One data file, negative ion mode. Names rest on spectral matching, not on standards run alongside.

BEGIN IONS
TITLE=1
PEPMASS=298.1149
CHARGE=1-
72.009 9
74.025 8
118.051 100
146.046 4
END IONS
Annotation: Ion formula C10H20NO9-; adduct and structure open. (p = 0.99). It comes off at 0.8 min. CE 30.
Peak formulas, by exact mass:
m/z 72.009 C2H2NO2-
m/z 74.025 C2H4NO2-
m/z 118.051 C4H8NO3-
m/z 146.046 C5H8NO4-

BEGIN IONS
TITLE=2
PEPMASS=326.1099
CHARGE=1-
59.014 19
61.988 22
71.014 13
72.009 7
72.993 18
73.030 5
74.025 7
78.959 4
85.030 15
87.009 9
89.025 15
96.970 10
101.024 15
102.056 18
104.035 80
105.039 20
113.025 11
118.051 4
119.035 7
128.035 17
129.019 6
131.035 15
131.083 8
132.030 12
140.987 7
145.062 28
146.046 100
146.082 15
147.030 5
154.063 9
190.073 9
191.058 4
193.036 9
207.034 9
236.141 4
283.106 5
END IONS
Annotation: Ion formula C11H20NO10-; adduct and structure open. Another ion of the same compound would help confirm this. (p = 0.94). It comes off at 0.8 min. CE 30.
Peak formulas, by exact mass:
m/z 59.014 C2H3O2-
m/z 71.014 C3H3O2-
m/z 72.009 C2H2NO2-
m/z 72.993 C2HO3-
m/z 73.030 C3H5O2-
m/z 74.025 C2H4NO2-
m/z 85.030 C4H5O2-
m/z 87.009 C3H3O3-
m/z 89.025 C3H5O3-
m/z 101.024 C4H5O3-
m/z 102.056 C4H8NO2-
m/z 104.035 C3H6NO3-
m/z 113.025 C5H5O3-
m/z 118.051 C4H8NO3-
m/z 119.035 C4H7O4-
m/z 128.035 C5H6NO3-
m/z 129.019 C5H5O4-
m/z 131.035 C5H7O4-
m/z 132.030 C4H6NO4-
m/z 146.046 C5H8NO4-
m/z 146.082 C6H12NO3-
m/z 147.030 C5H7O5-
m/z 193.036 C6H9O7-

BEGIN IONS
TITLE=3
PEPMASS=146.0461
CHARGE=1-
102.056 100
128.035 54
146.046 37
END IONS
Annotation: Ion formula C5H8NO4-; adduct and structure open. Likely class: Carboxylic acids and derivatives. (p = 1.00). It comes off at 0.8 min. CE 30.
Peak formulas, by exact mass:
m/z 102.056 C4H8NO2- (CO2 lost)
m/z 128.035 C5H6NO3- (H2O lost)
m/z 146.046 C5H8NO4- precursor

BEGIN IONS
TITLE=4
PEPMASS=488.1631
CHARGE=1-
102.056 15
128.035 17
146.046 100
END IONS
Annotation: Ion formula C17H30NO15-; adduct and structure open. Another ion of the same compound would help confirm this. (p = 0.91). It comes off at 0.8 min. CE 30.
Peak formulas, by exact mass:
m/z 102.056 C4H8NO2-
m/z 128.035 C5H6NO3-
m/z 146.046 C5H8NO4-

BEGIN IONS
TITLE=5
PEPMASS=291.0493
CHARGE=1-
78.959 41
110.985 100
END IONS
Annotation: Ion formula C7H16O10P-; adduct and structure open. Likely class: Organic phosphoric acids and derivatives. (p = 0.99). It comes off at 0.8 min. CE 30.
Peak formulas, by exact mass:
m/z 78.959 O3P-
m/z 110.985 CH4O4P-

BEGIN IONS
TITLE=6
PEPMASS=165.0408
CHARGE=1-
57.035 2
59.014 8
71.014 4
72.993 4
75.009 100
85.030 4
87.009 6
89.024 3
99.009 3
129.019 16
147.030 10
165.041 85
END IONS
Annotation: Ion formula C5H9O6-; adduct and structure open. Likely class: Organooxygen compounds. (p = 1.00). It comes off at 0.8 min. CE 30.
Peak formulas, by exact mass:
m/z 59.014 C2H3O2-
m/z 72.993 C2HO3- (C3H8O3 lost)
m/z 75.009 C2H3O3- (C3H6O3 lost)
m/z 85.030 C4H5O2- (CH4O4 lost)
m/z 87.009 C3H3O3- (C2H6O3 lost)
m/z 129.019 C5H5O4- (2 H2O lost)
m/z 147.030 C5H7O5- (H2O lost)
m/z 165.041 C5H9O6- precursor

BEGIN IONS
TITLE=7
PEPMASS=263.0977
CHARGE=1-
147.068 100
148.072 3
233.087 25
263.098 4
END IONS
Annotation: Ion C12H15N4OS-, likely [M-H]- of C12H16N4OS; structure open. (p = 0.97). It comes off at 0.7 min. CE 30.
Peak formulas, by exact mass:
m/z 147.068 C7H7N4-
m/z 233.087 C11H13N4S- (CH2O lost)
m/z 263.098 C12H15N4OS- precursor

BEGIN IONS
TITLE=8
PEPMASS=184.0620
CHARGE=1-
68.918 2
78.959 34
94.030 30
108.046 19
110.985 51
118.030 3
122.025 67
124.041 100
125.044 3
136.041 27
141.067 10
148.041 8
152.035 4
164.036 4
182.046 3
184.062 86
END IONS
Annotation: Ion formula C8H10NO4-; adduct and structure open. (p = 1.00). It comes off at 0.8 min. CE 30.
Peak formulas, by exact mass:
m/z 94.030 C5H4NO- (C3H6O3 lost)
m/z 108.046 C6H6NO- (C2H4O3 lost)
m/z 122.025 C6H4NO2- (C2H6O2 lost)
m/z 124.041 C6H6NO2- (C2H4O2 lost)
m/z 136.041 C7H6NO2- (CH4O2 lost)
m/z 148.041 C8H6NO2- (2 H2O lost)
m/z 184.062 C8H10NO4- precursor

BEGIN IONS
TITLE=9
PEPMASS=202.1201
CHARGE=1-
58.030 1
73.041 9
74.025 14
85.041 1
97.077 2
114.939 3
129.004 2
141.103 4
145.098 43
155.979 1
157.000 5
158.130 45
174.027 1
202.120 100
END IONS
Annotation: Ion formula C8H16N3O3-; adduct and structure open. Likely class: Carboxylic acids and derivatives. (p = 1.00). It comes off at 0.7 min. CE 30.
Peak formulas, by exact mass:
m/z 73.041 C2H5N2O-
m/z 74.025 C2H4NO2-
m/z 141.103 C7H13N2O- (CH3NO2 lost)
m/z 145.098 C6H13N2O2- (C2H3NO lost)
m/z 158.130 C7H16N3O- (CO2 lost)
m/z 202.120 C8H16N3O3- precursor

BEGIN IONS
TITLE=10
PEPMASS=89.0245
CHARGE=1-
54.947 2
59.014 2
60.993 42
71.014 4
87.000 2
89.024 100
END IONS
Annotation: Ion C3H5O3-, likely [M-H]- of C3H6O3; structure open. (p = 0.97). It comes off at 0.0 min. CE 30.
Peak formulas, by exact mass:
m/z 59.014 C2H3O2- (CH2O lost)
m/z 60.993 CHO3- (C2H4 lost)
m/z 71.014 C3H3O2- (H2O lost)
m/z 89.024 C3H5O3- precursor
Chance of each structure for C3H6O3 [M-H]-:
Lactic acid, CC(O)C(=O)O, p=18%
Dihydroxyacetone, O=C(CO)CO, p=14%
oxetane-2,2-diol, OC1(O)CCO1, p=9%
3-hydroxypropionic acid, O=C(O)CCO, p=7%
prop-2-ene-1,1,1-triol, C=CC(O)(O)O, p=6%
not listed, p=46%

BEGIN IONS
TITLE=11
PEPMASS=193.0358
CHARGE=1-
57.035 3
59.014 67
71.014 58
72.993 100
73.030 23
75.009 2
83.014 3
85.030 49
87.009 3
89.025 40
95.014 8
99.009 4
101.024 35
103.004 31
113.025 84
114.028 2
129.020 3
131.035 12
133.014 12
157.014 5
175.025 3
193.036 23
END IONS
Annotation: Ion formula C6H9O7-; adduct and structure open. Likely class: Organooxygen compounds. (p = 1.00). It comes off at 0.8 min. CE 30.
Peak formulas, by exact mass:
m/z 59.014 C2H3O2-
m/z 71.014 C3H3O2-
m/z 72.993 C2HO3-
m/z 73.030 C3H5O2-
m/z 85.030 C4H5O2-
m/z 89.025 C3H5O3-
m/z 95.014 C5H3O2- (CH6O5 lost)
m/z 101.024 C4H5O3- (C2H4O4 lost)
m/z 103.004 C3H3O4- (C3H6O3 lost)
m/z 113.025 C5H5O3- (CH4O4 lost)
m/z 131.035 C5H7O4- (CH2O3 lost)
m/z 133.014 C4H5O5- (C2H4O2 lost)
m/z 157.014 C6H5O5- (2 H2O lost)
m/z 193.036 C6H9O7- precursor

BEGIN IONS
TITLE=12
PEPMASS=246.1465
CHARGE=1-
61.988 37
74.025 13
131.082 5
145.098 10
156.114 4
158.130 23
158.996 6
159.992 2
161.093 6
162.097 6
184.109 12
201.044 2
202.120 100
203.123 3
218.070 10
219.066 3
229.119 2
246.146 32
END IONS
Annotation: Ion formula C10H20N3O4-; adduct and structure open. Likely class: Carboxylic acids and derivatives. (p = 1.00). It comes off at 0.7 min. CE 30.
Peak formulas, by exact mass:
m/z 74.025 C2H4NO2-
m/z 131.082 C5H11N2O2-
m/z 145.098 C6H13N2O2-
m/z 156.114 C7H14N3O- (C3H6O3 lost)
m/z 158.130 C7H16N3O- (C3H4O3 lost)
m/z 161.093 C6H13N2O3- (C4H7NO lost)
m/z 184.109 C8H14N3O2- (C2H6O2 lost)
m/z 202.120 C8H16N3O3- (C2H4O lost)
m/z 246.146 C10H20N3O4- precursor

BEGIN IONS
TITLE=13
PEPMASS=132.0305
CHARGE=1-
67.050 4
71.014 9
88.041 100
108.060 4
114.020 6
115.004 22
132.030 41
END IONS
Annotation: Ion formula C4H6NO4-; adduct and structure open. Likely class: Carboxylic acids and derivatives. (p = 1.00). It comes off at 0.8 min. CE 30.
Peak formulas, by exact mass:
m/z 71.014 C3H3O2- (CH3NO2 lost)
m/z 88.041 C3H6NO2- (CO2 lost)
m/z 114.020 C4H4NO3- (H2O lost)
m/z 115.004 C4H3O4- (NH3 lost)
m/z 132.030 C4H6NO4- precursor

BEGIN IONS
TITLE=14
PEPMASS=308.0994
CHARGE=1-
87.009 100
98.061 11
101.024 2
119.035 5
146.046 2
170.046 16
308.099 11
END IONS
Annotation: [M-H]- of N-acetylneuraminate (C11H19NO9); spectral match. CC(=O)NC1C(O)CC(O)(C(=O)O)OC1C(O)C(O)CO Ambiguous: Aceneuramic acid (CC(=O)NC(C(O)CC(=O)C(=O)O)C(O)C(O)C(O)CO) fits too. Compound class: Organooxygen compounds. It comes off at 0.8 min. CE 30.
Peak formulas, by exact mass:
m/z 87.009 C3H3O3-
m/z 98.061 C5H8NO-
m/z 101.024 C4H5O3-
m/z 119.035 C4H7O4-
m/z 170.046 C7H8NO4-
m/z 308.099 C11H18NO9- precursor

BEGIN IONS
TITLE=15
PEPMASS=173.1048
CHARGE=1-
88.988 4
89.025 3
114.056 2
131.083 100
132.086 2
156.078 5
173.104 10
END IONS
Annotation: Ion formula C6H13N4O2-; adduct and structure open. Likely class: Carboxylic acids and derivatives. (p = 1.00). It comes off at 0.7 min. CE 30.
Peak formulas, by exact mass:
m/z 131.083 C5H11N2O2- (CH2N2 lost)
m/z 156.078 C6H10N3O2- (NH3 lost)
m/z 173.104 C6H13N4O2- precursor

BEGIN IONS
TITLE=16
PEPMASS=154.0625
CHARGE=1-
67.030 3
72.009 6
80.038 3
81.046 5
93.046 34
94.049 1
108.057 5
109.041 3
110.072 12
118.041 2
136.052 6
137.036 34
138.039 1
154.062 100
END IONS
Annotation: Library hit: histidine; C6H9N3O2; [M-H]-; NC(Cc1cnc[nH]1)C(=O)O. Compound class: Carboxylic acids and derivatives. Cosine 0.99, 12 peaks. It comes off at 0.7 min. CE 30.
Peak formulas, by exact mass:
m/z 67.030 C3H3N2- (C3H5NO2 lost)
m/z 72.009 C2H2NO2- (C4H6N2 lost)
m/z 81.046 C4H5N2- (*Cc1cnc[nH]1)
m/z 93.046 C5H5N2- (CH3NO2 lost)
m/z 108.057 C5H6N3- (CH2O2 lost)
m/z 109.041 C5H5N2O- (CH3NO lost)
m/z 110.072 C5H8N3- (CO2 lost)
m/z 118.041 C6H4N3- (2 H2O lost)
m/z 136.052 C6H6N3O- (H2O lost)
m/z 137.036 C6H5N2O2- (NH3 lost)
m/z 154.062 C6H8N3O2- precursor

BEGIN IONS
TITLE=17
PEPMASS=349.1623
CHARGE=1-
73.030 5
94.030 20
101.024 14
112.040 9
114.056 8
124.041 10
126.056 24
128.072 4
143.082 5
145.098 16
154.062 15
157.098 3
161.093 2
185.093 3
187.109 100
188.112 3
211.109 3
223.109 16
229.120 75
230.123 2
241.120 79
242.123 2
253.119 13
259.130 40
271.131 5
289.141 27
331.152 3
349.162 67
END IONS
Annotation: Best ion formula, uncertain: C14H25N2O8-. (p = 0.60). It comes off at 0.7 min. CE 30.
Peak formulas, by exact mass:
m/z 73.030 C3H5O2-
m/z 94.030 C5H4NO-
m/z 101.024 C4H5O3-
m/z 112.040 C5H6NO2-
m/z 114.056 C5H8NO2-
m/z 124.041 C6H6NO2-
m/z 126.056 C6H8NO2-
m/z 143.082 C6H11N2O2-
m/z 145.098 C6H13N2O2-
m/z 187.109 C8H15N2O3-
m/z 223.109 C11H15N2O3-
m/z 229.120 C10H17N2O4-
m/z 241.120 C11H17N2O4-
m/z 253.119 C12H17N2O4- (C2H8O4 lost)
m/z 259.130 C11H19N2O5- (C3H6O3 lost)
m/z 271.131 C12H19N2O5- (C2H6O3 lost)
m/z 289.141 C12H21N2O6- (C2H4O2 lost)
m/z 349.162 C14H25N2O8- precursor

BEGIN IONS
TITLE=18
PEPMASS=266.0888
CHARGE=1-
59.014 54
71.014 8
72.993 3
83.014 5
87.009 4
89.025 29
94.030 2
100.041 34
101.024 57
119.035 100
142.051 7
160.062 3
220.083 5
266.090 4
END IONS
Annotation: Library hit: N-acetylglucosamine; C8H15NO6; [M+HCOO]-; CC(=O)NC1C(O)OC(CO)C(O)C1O. Could also be N-Acetyl-D-Mannosamine (CC(O)=NC(C=O)C(O)C(O)C(O)CO). (Organic oxygen compounds > Organooxygen compounds). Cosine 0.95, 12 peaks. It comes off at 0.8 min. CE 30.
Peak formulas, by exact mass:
m/z 59.014 C2H3O2-
m/z 71.014 C3H3O2-
m/z 72.993 C2HO3-
m/z 83.014 C4H3O2-
m/z 89.025 C3H5O3-
m/z 100.041 C4H6NO2-
m/z 101.024 C4H5O3-
m/z 119.035 C4H7O4-
m/z 142.051 C6H8NO3-
m/z 160.062 C6H10NO4-
m/z 266.090 C9H16NO8- precursor

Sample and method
Acquired on: Thermo Scientific Q Exactive Plus
